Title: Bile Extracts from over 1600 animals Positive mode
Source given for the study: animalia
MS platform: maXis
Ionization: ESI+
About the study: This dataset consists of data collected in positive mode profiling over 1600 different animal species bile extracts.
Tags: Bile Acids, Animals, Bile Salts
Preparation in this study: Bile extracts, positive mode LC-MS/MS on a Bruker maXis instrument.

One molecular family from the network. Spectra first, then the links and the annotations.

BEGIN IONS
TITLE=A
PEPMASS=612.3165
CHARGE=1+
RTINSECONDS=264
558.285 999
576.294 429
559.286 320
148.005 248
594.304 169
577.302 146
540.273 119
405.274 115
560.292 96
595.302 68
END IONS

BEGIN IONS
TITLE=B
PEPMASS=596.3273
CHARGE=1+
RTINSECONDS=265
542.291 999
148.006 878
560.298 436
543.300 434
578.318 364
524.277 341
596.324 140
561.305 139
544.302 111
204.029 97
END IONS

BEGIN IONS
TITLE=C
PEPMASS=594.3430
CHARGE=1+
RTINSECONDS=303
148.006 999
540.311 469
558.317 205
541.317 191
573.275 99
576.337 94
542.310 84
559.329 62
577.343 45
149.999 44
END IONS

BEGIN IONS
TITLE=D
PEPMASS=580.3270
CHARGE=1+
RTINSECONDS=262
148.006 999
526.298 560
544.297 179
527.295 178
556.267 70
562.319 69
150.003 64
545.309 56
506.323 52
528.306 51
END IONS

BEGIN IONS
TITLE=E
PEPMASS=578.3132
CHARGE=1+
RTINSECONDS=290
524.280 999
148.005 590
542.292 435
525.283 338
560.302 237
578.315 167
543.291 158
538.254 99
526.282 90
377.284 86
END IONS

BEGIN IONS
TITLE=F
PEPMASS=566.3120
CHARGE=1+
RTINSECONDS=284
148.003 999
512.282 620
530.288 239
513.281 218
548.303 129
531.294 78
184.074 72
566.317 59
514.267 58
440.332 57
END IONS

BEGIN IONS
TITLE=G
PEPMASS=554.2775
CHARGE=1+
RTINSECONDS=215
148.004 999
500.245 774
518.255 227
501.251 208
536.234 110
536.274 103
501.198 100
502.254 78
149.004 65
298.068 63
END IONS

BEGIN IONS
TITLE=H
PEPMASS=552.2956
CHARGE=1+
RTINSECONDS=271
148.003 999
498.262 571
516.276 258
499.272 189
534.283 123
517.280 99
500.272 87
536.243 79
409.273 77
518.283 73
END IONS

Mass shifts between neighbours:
A vs B: delta m/z 15.989, +O
B vs F: delta m/z 30.015, +CH2O
B vs E: delta m/z 18.014, +H2O
B vs D: delta m/z 16.000, +O
F vs H: delta m/z 14.016, +CH2
C vs F: delta m/z 28.031, +C2H4
G vs H: delta m/z 1.982, +O -CH2

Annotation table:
B: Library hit: OC(CCC(C)C1CCC2C3C(O)CC4CC(O)CCC4(C)C3CC(O)C12C)C(C)C(=O)NCCS(=O)(=O)O; C29H51NO8S; [M+Na]+.
A: Level 3: related to the [M+Na]+ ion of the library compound, CC(CCC(O)C(C)C(=O)NCCS(=O)(=O)O)C1CCC2C3C(O)CC4CC(O)CCC4(C)C3CC(O)C12C, with +O (+15.9949 Da). Likely C29H51NO9S, observed as [M+Na]+. Treat the relationship as a lead only.
F: Ion C28H49NNaO7S+, likely [M+Na]+ of C28H49NO7S; structure open.
E: The ion is C29H49NNaO7S+. Class: Steroids and steroid derivatives.
D: Ion C29H51NNaO7S+, likely [M+Na]+ of C29H51NO7S; structure open.
H: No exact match. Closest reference: (((3a,7a,14a)-3,7,14-trihydroxy-24-oxocholan-24-yl)amino)ethanesulfonic acid, CC(CCC(=O)NCCS(=O)(=O)O)C1CCC2(O)C3C(O)CC4CC(O)CCC4(C)C3CCC12C ([M+Na]+ 538.2809), shifted by +14.0157 (+CH2). Formula C27H47NO7S, [M+Na]+. Most simply one more CH2 (methylated form or homolog), position undetermined. Treat the relationship as a lead only.
C: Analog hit: (((3a,7a,14a)-3,7,14-trihydroxy-24-oxocholan-24-yl)amino)ethanesulfonic acid | CC(CCC(=O)NCCS(=O)(=O)O)C1CCC2(O)C3C(O)CC4CC(O)CCC4(C)C3CCC12C | [M+Na]+ | delta +56.0626 | +C4H8. Formula C30H53NO7S, [M+Na]+. Treat the relationship as a lead only.
G: Ion C26H45NNaO8S+, likely [M+Na]+ of C26H45NO8S; structure open.
